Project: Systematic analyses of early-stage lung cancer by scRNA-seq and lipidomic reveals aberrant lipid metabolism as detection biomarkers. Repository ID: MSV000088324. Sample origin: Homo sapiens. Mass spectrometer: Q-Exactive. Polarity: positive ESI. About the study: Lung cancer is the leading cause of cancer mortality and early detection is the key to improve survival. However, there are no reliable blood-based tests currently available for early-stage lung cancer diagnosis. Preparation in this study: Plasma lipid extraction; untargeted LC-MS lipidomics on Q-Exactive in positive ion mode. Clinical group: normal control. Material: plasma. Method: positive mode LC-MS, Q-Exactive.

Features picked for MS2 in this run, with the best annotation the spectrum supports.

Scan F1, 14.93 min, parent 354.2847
pk 175.1332 7 "C9H19O3+"
pk 103.0760 100 "C5H11O2+"
pk 87.0448 12 "C4H7O2+"
pk 59.0501 21 "C3H7O+"
Annotation?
Ion C17H40NO6+, likely [M+NH4]+ of C17H36O6; structure open. Likely class: Organooxygen compounds. Estimated probability 0.95.
Structure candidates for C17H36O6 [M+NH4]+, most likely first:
  CCCCOCCOCCOCOCCOCCOCCCC 0.42
  other 0.58

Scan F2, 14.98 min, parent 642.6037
pk 608.5707 14
pk 607.5673 37 "C39H75O4+ (loss of H2O + NH3)"
pk 342.3083 16
pk 341.3057 100 "C21H41O3+"
pk 109.1019 8 "C8H13+"
pk 97.1018 8 "C7H13+"
pk 95.0862 15 "C7H11+"
pk 85.1019 18 "C6H13+"
pk 83.0862 8 "C6H11+"
pk 81.0707 9 "C6H9+"
pk 71.0863 27 "C5H11+"
pk 69.0708 6 "C5H9+"
pk 67.0551 5 "C5H7+"
pk 57.0708 23 "C4H9+"
Annotation?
Level 3: DG 18:0_18:0 | C39H76O5 | [M+NH4]+. Branching and the place of the chain on the backbone are not determined.

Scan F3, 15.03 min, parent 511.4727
pk 470.3320 7
pk 469.3293 10
pk 311.2583 24 "C19H35O3+"
pk 147.0654 31 "C6H11O4+"
pk 129.0551 43 "C6H9O3+"
pk 111.0447 35 "C6H7O2+"
pk 101.0603 36 "C5H9O2+"
pk 99.1175 12 "C7H15+"
pk 89.0606 10
pk 85.1019 65 "C6H13+"
pk 83.0498 7 "C5H7O+"
pk 71.0864 100 "C5H11+"
pk 57.0708 76 "C4H9+"
pk 55.0550 7 "C4H7+"
What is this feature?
Ion formula C32H63O4+; adduct and structure open. Likely class: Fatty Acyls. Estimated probability 0.99.

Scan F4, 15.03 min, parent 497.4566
pk 311.2580 14 "C19H35O3+"
pk 297.2424 19 "C18H33O3+"
pk 147.0655 37 "C6H11O4+"
pk 129.0550 51 "C6H9O3+"
pk 113.1328 7 "C8H17+"
pk 111.0446 48 "C6H7O2+"
pk 101.0604 48 "C5H9O2+"
pk 99.1175 13 "C7H15+"
pk 91.9343 7
pk 91.9278 8
pk 85.1019 74 "C6H13+"
pk 83.0497 8 "C5H7O+"
pk 71.0864 100 "C5H11+"
pk 57.0708 84 "C4H9+"
What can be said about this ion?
Ion formula C31H61O4+; adduct and structure open. Likely class: Fatty Acyls. Estimated probability 0.98.

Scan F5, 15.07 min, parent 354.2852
pk 175.1333 7 "C9H19O3+"
pk 103.0760 100 "C5H11O2+"
pk 87.0448 11 "C4H7O2+"
pk 59.0501 21 "C3H7O+"
What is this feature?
Ion C17H40NO6+, likely [M+NH4]+ of C17H36O6; structure open. Likely class: Organooxygen compounds. Estimated probability 0.95.
Structure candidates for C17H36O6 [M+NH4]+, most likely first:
  CCCCOCCOCCOCOCCOCCOCCCC 0.42
  other 0.58

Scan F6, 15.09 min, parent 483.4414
pk 297.2428 31 "C18H33O3+"
pk 283.1747 6
pk 147.0656 56 "C6H11O4+"
pk 129.0551 67 "C6H9O3+"
pk 111.0448 47 "C6H7O2+"
pk 101.0605 59 "C5H9O2+"
pk 99.1176 8 "C7H15+"
pk 91.9333 24
pk 91.9271 9
pk 89.0607 30
pk 85.1020 80 "C6H13+"
pk 71.0864 100 "C5H11+"
pk 59.0613 10
pk 57.0709 94 "C4H9+"
Best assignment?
Ion C30H59O4+, likely [M+H]+ of C30H58O4; structure open. Likely class: Fatty Acyls. Estimated probability 0.97.
Structure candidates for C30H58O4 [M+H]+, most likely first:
  bis(10-methylundecyl) hexanedioate, CC(C)CCCCCCCCCOC(=O)CCCCC(=O)OCCCCCCCCCC(C)C 0.24
  didodecyl hexanedioate, CCCCCCCCCCCCOC(=O)CCCCC(=O)OCCCCCCCCCCCC 0.09
  bis(2-ethyldecyl) hexanedioate, CCCCCCCCC(CC)COC(=O)CCCCC(=O)OCC(CC)CCCCCCCC 0.05
  bis(2-butyloctyl) hexanedioate, CCCCCCC(CCCC)COC(=O)CCCCC(=O)OCC(CCCC)CCCCCC 0.04
  other 0.58

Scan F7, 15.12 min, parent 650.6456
pk 633.6399 9
pk 632.6357 29 "C42H82NO2+ (loss of H2O)"
pk 614.6277 4 "C42H80NO+ (loss of 2 H2O)"
pk 282.2797 10 "C18H36NO+"
pk 265.2727 12
pk 264.2690 100 "C18H34N+"
pk 252.2694 9 "C17H34N+"
pk 82.0660 8 "C5H8N+"
Which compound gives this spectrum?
ceramide; Cer 18:1;O2/24:0; C42H83NO3; [M+H]+.

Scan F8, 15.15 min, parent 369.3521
pk 369.3523 100 "C27H45+ precursor"
pk 175.1485 19 "C13H19+"
pk 161.1329 41 "C12H17+"
pk 149.1330 17 "C11H17+"
pk 147.1172 40 "C11H15+"
pk 135.1172 29 "C10H15+"
pk 121.1018 16 "C9H13+"
pk 119.0861 15 "C9H11+"
pk 109.1018 35 "C8H13+"
pk 107.0861 19 "C8H11+"
pk 95.0863 38 "C7H11+"
pk 83.0863 17 "C6H11+"
pk 81.0707 44 "C6H9+"
pk 69.0708 16 "C5H9+"
What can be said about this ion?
Ion formula C27H45+; adduct and structure open. Likely class: Steroids and steroid derivatives. Estimated probability 1.00.

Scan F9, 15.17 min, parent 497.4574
pk 329.2712 7 "C19H37O4+"
pk 311.2574 10 "C19H35O3+"
pk 297.2424 17 "C18H33O3+"
pk 147.0654 38 "C6H11O4+"
pk 129.0550 53 "C6H9O3+"
pk 111.0447 42 "C6H7O2+"
pk 101.0603 44 "C5H9O2+"
pk 99.1175 14 "C7H15+"
pk 91.9305 7
pk 85.1019 72 "C6H13+"
pk 83.0499 9 "C5H7O+"
pk 71.0863 100 "C5H11+"
pk 57.0708 85 "C4H9+"
pk 55.0552 8 "C4H7+"
What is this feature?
Ion formula C31H61O4+; adduct and structure open. Likely class: Fatty Acyls. Estimated probability 0.98.

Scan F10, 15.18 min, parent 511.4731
pk 470.3328 9
pk 469.3277 10
pk 329.2695 7 "C19H37O4+"
pk 311.2585 22 "C19H35O3+"
pk 147.0656 34 "C6H11O4+"
pk 129.0551 37 "C6H9O3+"
pk 111.0446 35 "C6H7O2+"
pk 101.0604 40 "C5H9O2+"
pk 99.1174 9 "C7H15+"
pk 89.0604 8
pk 85.1020 59 "C6H13+"
pk 83.0498 8 "C5H7O+"
pk 71.0864 100 "C5H11+"
pk 57.0709 76 "C4H9+"
What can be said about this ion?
Ion formula C32H63O4+; adduct and structure open. Likely class: Fatty Acyls. Estimated probability 0.99.

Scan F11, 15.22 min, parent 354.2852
pk 175.1333 6 "C9H19O3+"
pk 103.0760 100 "C5H11O2+"
pk 87.0448 11 "C4H7O2+"
pk 59.0501 20 "C3H7O+"
Best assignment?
Ion C17H40NO6+, likely [M+NH4]+ of C17H36O6; structure open. Likely class: Organooxygen compounds. Estimated probability 0.95.
Structure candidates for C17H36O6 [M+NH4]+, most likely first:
  CCCCOCCOCCOCOCCOCCOCCCC 0.42
  other 0.58

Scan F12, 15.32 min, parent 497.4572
pk 311.2583 14 "C19H35O3+"
pk 297.2431 17 "C18H33O3+"
pk 147.0655 35 "C6H11O4+"
pk 129.0552 44 "C6H9O3+"
pk 113.1329 11 "C8H17+"
pk 111.0447 39 "C6H7O2+"
pk 101.0604 42 "C5H9O2+"
pk 99.1173 10 "C7H15+"
pk 89.0602 7
pk 85.1020 67 "C6H13+"
pk 83.0499 7 "C5H7O+"
pk 71.0864 100 "C5H11+"
pk 57.0708 79 "C4H9+"
pk 55.0550 8 "C4H7+"
Best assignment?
Ion formula C31H61O4+; adduct and structure open. Likely class: Fatty Acyls. Estimated probability 0.99.

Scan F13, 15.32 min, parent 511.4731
pk 470.3331 8
pk 469.3292 7
pk 311.2585 22 "C19H35O3+"
pk 147.0654 30 "C6H11O4+"
pk 129.0552 38 "C6H9O3+"
pk 113.1331 9 "C8H17+"
pk 111.0448 33 "C6H7O2+"
pk 101.0604 45 "C5H9O2+"
pk 99.1174 11 "C7H15+"
pk 85.1020 67 "C6H13+"
pk 83.0498 8 "C5H7O+"
pk 71.0864 100 "C5H11+"
pk 57.0708 79 "C4H9+"
pk 55.0551 8 "C4H7+"
Identity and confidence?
Ion formula C32H63O4+; adduct and structure open. Likely class: Fatty Acyls. Estimated probability 0.99.

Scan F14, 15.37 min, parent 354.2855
pk 175.1333 6 "C9H19O3+"
pk 103.0760 100 "C5H11O2+"
pk 87.0448 11 "C4H7O2+"
pk 59.0501 22 "C3H7O+"
Which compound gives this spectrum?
Ion C17H40NO6+, likely [M+NH4]+ of C17H36O6; structure open. Likely class: Organooxygen compounds. Estimated probability 0.95.
Structure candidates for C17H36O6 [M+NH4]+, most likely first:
  CCCCOCCOCCOCOCCOCCOCCCC 0.42
  other 0.58

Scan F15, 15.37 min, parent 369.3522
pk 369.3524 100 "C27H45+ precursor"
pk 175.1487 16 "C13H19+"
pk 161.1329 38 "C12H17+"
pk 149.1330 18 "C11H17+"
pk 147.1172 37 "C11H15+"
pk 135.1173 29 "C10H15+"
pk 133.1017 12 "C10H13+"
pk 121.1018 13 "C9H13+"
pk 109.1019 30 "C8H13+"
pk 107.0863 17 "C8H11+"
pk 95.0863 36 "C7H11+"
pk 83.0864 16 "C6H11+"
pk 81.0707 31 "C6H9+"
pk 69.0708 14 "C5H9+"
Best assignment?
Ion formula C27H45+; adduct and structure open. Likely class: Steroids and steroid derivatives. May be an in-source fragment. Estimated probability 1.00.

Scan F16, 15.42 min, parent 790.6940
pk 573.4895 68 "C37H65O4+"
pk 519.4420 69 "C33H59O4+"
pk 493.4265 92 "C31H57O4+"
pk 367.3358 37 "C27H43+"
pk 184.0740 34
pk 121.1019 27 "C9H13+"
pk 109.1018 47 "C8H13+"
pk 95.0863 100 "C7H11+"
pk 93.0707 26 "C7H9+"
pk 83.0864 33 "C6H11+"
pk 81.0708 87 "C6H9+"
pk 71.0864 34 "C5H11+"
pk 69.0708 43 "C5H9+"
pk 67.0551 68 "C5H7+"
What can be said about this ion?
triacylglycerol; TG 46:3; C49H88O6; [M+NH4]+.

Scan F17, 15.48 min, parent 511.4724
pk 470.3326 11
pk 329.2695 8 "C19H37O4+"
pk 311.2587 22 "C19H35O3+"
pk 147.0655 33 "C6H11O4+"
pk 129.0551 40 "C6H9O3+"
pk 111.0447 32 "C6H7O2+"
pk 101.0603 36 "C5H9O2+"
pk 99.1175 9 "C7H15+"
pk 89.0603 8
pk 85.1019 69 "C6H13+"
pk 83.0498 9 "C5H7O+"
pk 71.0864 100 "C5H11+"
pk 57.0708 76 "C4H9+"
pk 55.0550 7 "C4H7+"
Best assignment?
Ion formula C32H63O4+; adduct and structure open. Likely class: Fatty Acyls. Estimated probability 0.99.

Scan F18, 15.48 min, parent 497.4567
pk 315.2539 7 "C18H35O4+"
pk 311.2581 11 "C19H35O3+"
pk 297.2428 19 "C18H33O3+"
pk 147.0657 43 "C6H11O4+"
pk 129.0552 46 "C6H9O3+"
pk 113.1329 9 "C8H17+"
pk 111.0446 40 "C6H7O2+"
pk 101.0604 48 "C5H9O2+"
pk 99.1176 10 "C7H15+"
pk 85.1020 72 "C6H13+"
pk 83.0499 9 "C5H7O+"
pk 71.0864 100 "C5H11+"
pk 57.0709 86 "C4H9+"
pk 55.0551 7 "C4H7+"
Which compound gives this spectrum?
Ion formula C31H61O4+; adduct and structure open. Likely class: Fatty Acyls. Estimated probability 0.98.

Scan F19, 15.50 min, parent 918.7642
pk 883.6527 33
pk 621.4896 37 "C41H65O4+"
pk 599.5049 54 "C39H67O4+"
pk 597.4886 68 "C39H65O4+"
pk 131.0860 33 "C10H11+"
pk 119.0862 37 "C9H11+"
pk 109.1018 40 "C8H13+"
pk 105.0706 37 "C8H9+"
pk 95.0862 92 "C7H11+"
pk 93.0706 64 "C7H9+"
pk 91.0550 60 "C7H7+"
pk 81.0707 100 "C6H9+"
pk 79.0551 50 "C6H7+"
pk 67.0551 97 "C5H7+"
What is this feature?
Ion C59H100NO6+, likely [M+NH4]+ of C59H96O6; structure open. Likely class: Glycerolipids. Estimated probability 0.99.

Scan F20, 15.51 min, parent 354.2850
pk 175.1331 6 "C9H19O3+"
pk 104.0792 4
pk 103.0760 100 "C5H11O2+"
pk 87.0448 12 "C4H7O2+"
pk 59.0500 21 "C3H7O+"
What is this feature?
Ion C17H40NO6+, likely [M+NH4]+ of C17H36O6; structure open. Likely class: Organooxygen compounds. Estimated probability 0.95.
Structure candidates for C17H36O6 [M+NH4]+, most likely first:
  CCCCOCCOCCOCOCCOCCOCCCC 0.42
  other 0.58
